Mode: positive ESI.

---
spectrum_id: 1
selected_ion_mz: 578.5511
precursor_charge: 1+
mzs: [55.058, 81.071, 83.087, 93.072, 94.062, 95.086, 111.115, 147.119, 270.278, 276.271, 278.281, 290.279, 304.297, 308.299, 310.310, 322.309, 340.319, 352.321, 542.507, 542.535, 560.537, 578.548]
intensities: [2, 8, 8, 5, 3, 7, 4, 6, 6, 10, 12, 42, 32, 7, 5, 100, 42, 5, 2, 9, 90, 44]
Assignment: Composition C37H72NO3+; not identified further. Retention 701 s.
Fragment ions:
m/z 81.071 C6H9+
m/z 95.086 C7H11+
m/z 270.278 C17H36NO+
m/z 276.271 C19H34N+
m/z 304.297 C21H38N+
m/z 310.310 C20H40NO+
m/z 322.309 C21H40NO+
m/z 340.319 C21H42NO2+
m/z 352.321 C22H42NO2+
m/z 542.535 C37H68NO+ loss of 2 H2O
m/z 560.537 C37H70NO2+ loss of H2O
m/z 578.548 precursor

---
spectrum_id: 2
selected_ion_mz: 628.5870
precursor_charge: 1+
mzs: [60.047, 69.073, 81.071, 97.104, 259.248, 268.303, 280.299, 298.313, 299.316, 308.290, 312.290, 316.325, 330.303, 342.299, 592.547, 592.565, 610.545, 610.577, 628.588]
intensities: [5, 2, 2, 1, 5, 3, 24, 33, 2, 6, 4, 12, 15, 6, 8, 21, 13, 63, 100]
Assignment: [M+H]+ of Cer 38:0;O4, C38H77NO5. Retention 704 s.
Fragment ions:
m/z 280.299 C19H38N+
m/z 298.313 C19H40NO+
m/z 312.290 C19H38NO2+
m/z 330.303 C19H40NO3+
m/z 342.299 C20H40NO3+
m/z 592.565 C38H74NO3+ loss of 2 H2O
m/z 610.577 C38H76NO4+ loss of H2O
m/z 628.588 precursor

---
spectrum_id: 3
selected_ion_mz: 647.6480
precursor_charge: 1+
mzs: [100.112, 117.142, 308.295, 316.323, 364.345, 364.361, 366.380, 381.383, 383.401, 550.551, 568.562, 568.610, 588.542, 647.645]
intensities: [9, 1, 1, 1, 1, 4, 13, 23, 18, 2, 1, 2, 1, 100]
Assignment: Ion C42H83N2O2+, likely [M+H]+ of C42H82N2O2; structure open. Likely class: Fatty Acyls. Retention 711 s.
Chance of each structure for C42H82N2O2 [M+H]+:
CCCCCCCCC=CCCCCCCCC(=O)NCCCCC(C)NC(=O)CCCCCCCCCCCCCCCCC: 0.20
CCCCCCCCC=CCCCCCCCC(=O)NCCCCCCNC(=O)CCCCCCCCCCCCCCCCC (in silico): 0.13
other: 0.67
Fragment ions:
m/z 100.112 C6H14N+
m/z 316.323 C19H42NO2+
m/z 364.361 C24H46NO+
m/z 381.383 C24H49N2O+
m/z 383.401 C24H51N2O+
m/z 550.551 C36H72NO2+ loss of C6H11N
m/z 647.645 precursor

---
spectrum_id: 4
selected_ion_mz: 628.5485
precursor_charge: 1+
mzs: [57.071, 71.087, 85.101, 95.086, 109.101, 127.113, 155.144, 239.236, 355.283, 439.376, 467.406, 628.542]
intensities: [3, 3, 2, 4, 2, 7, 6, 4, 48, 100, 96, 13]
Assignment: [M+NH4]+ of TG 34:0, C37H70O6 (rule-based lipid annotation). Only the total of carbons and double bonds is known. Retention 717 s.
Fragment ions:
m/z 95.086 C7H11+
m/z 127.113 C8H15O+
m/z 155.144 C10H19O+
m/z 239.236 C16H31O+
m/z 355.283 C21H39O4+
m/z 439.376 C27H51O4+ loss of C10H23NO2
m/z 467.406 C29H55O4+ loss of C8H19NO2

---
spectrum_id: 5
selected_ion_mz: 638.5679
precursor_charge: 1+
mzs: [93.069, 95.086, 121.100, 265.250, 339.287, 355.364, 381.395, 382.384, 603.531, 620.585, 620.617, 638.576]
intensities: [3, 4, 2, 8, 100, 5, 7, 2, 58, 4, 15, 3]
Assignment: Ion C39H76NO5+, likely [M+NH4]+ of C39H72O5; structure open. Likely class: Glycerolipids. Retention 718 s.
Fragment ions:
m/z 95.086 C7H11+
m/z 265.250 C18H33O+
m/z 339.287 C21H39O3+
m/z 603.531 C39H71O4+ loss of H2O + NH3
m/z 638.576 precursor

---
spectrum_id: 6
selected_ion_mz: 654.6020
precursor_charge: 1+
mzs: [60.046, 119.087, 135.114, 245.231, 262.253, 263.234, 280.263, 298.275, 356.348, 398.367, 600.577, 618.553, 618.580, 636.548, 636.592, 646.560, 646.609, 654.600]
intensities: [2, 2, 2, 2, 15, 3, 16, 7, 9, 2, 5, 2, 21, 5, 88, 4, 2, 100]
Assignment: Composition C40H80NO5+; not identified further. Likely class: Sphingolipids. Retention 734 s.
Fragment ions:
m/z 262.253 C18H32N+
m/z 280.263 C18H34NO+
m/z 298.275 C18H36NO2+
m/z 600.577 C40H74NO2+ loss of 3 H2O
m/z 618.580 C40H76NO3+ loss of 2 H2O
m/z 636.592 C40H78NO4+ loss of H2O
m/z 654.600 precursor

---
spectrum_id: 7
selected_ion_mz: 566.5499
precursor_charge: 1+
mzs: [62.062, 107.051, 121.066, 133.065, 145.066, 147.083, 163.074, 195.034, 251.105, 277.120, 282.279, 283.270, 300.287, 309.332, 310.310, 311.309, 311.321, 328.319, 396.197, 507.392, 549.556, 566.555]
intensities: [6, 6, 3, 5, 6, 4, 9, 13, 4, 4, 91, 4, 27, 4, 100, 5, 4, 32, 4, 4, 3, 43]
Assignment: Ion C36H72NO3+, likely [M+H]+ of C36H71NO3; structure open. Likely class: Fatty Acyls. Retention 737 s.
Chance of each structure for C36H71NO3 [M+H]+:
N-hexadecanoyl-N-(2-hydroxyethyl)octadecanamide, CCCCCCCCCCCCCCCCCC(=O)N(CCO)C(=O)CCCCCCCCCCCCCCC: 0.06
CCCCCCCCCCCCCCCCCC(=O)NCCOC(=O)CCCCCCCCCCCCCCC (in silico): 0.03
CCCCCCCCCCCCCCCCCC(=O)OCCNC(=O)CCCCCCCCCCCCCCC (in silico): 0.03
other: 0.88
Fragment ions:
m/z 133.065 C9H9O+
m/z 282.279 C18H36NO+
m/z 310.310 C20H40NO+
m/z 328.319 C20H42NO2+
m/z 566.555 precursor

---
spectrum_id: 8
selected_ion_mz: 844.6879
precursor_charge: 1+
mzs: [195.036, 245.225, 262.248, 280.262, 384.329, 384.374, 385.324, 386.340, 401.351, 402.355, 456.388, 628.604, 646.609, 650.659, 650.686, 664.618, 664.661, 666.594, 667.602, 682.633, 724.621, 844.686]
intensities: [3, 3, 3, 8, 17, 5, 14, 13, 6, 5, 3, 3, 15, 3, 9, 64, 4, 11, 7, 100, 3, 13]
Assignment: Ion C48H94NO10+, likely [M+H]+ of C48H93NO10; structure open. Likely class: Sphingolipids. Retention 751 s.
Fragment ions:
m/z 280.262 C18H34NO+
m/z 384.329 C26H42NO+
m/z 386.340 C26H44NO+
m/z 402.355 C23H48NO4+
m/z 646.609 C42H80NO3+ loss of C6H14O7
m/z 650.686 C43H88NO2+ loss of C5H6O8
m/z 667.602 C45H79O3+ loss of C3H15NO7
m/z 682.633 C42H84NO5+ loss of C6H10O5
m/z 844.686 precursor

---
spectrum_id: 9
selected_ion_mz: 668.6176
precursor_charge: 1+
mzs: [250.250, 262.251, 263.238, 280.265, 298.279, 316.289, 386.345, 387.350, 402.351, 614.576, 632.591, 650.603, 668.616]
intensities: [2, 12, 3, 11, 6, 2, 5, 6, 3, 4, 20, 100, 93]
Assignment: Ion C41H82NO5+, likely [M+H]+ of C41H81NO5; structure open. Likely class: Sphingolipids. Retention 755 s.
Fragment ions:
m/z 262.251 C18H32N+
m/z 280.265 C18H34NO+
m/z 387.350 C23H47O4+
m/z 614.576 C37H76NO5+ loss of C4H6
m/z 650.603 C41H80NO4+ loss of H2O
m/z 668.616 precursor

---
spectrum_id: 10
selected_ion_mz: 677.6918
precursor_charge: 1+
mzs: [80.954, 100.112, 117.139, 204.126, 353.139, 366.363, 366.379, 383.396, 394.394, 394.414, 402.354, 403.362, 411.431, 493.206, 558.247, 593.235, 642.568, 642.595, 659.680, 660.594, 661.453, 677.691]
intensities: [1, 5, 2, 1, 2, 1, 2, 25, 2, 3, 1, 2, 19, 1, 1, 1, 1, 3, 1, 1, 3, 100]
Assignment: Ion C44H89N2O2+, likely [M+H]+ of C44H88N2O2; structure open. Retention 789 s.
Fragment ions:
m/z 100.112 C6H14N+
m/z 117.139 C6H17N2+
m/z 383.396 C24H51N2O+
m/z 411.431 C26H55N2O+
m/z 677.691 precursor

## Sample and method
Source given for the study: unidentified soil organisms
Mass spectrometer: TripleTOF 5600
Sample: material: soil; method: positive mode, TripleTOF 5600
Study: Nitrogen deposition soil samples
MassIVE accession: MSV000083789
